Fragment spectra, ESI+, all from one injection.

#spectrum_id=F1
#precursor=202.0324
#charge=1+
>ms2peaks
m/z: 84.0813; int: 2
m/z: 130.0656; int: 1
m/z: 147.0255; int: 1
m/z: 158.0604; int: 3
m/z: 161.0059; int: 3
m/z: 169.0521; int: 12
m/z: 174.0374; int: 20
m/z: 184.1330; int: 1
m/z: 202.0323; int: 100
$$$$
Ion formula C11H8NOS+; adduct and structure open. Confidence 0.99. Elutes at 111 s.

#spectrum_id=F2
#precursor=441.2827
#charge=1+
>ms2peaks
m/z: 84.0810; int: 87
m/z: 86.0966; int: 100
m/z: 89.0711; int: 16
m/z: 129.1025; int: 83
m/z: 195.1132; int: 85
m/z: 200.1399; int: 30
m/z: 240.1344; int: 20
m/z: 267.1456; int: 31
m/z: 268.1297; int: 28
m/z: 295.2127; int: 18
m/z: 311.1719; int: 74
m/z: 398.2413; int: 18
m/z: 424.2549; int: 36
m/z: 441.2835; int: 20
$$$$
Main product ions: 86.0966 C5H12N+, 84.0810 C5H10N+. Best ion formula, uncertain: C20H37N6O5+. Confidence 0.54. Elutes at 111 s.

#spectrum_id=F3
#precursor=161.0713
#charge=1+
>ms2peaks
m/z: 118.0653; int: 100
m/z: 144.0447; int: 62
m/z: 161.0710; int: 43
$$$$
Ion C9H9N2O+, likely [M+H]+ of C9H8N2O; structure open. Class: Indoles and derivatives. Confidence 1.00. Elutes at 116 s.
Structure candidates for C9H8N2O [M+H]+, most likely first: 1H-indole-3-carboxamide, NC(=O)c1c[nH]c2ccccc12: 0.19 | none of these: 0.81

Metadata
Study organism: Bacteria
Instrument: Q Exactive
Sample metadata: strain: JB182; treatment: iron added
Dataset: Cheese culture extracts 20190516
MassIVE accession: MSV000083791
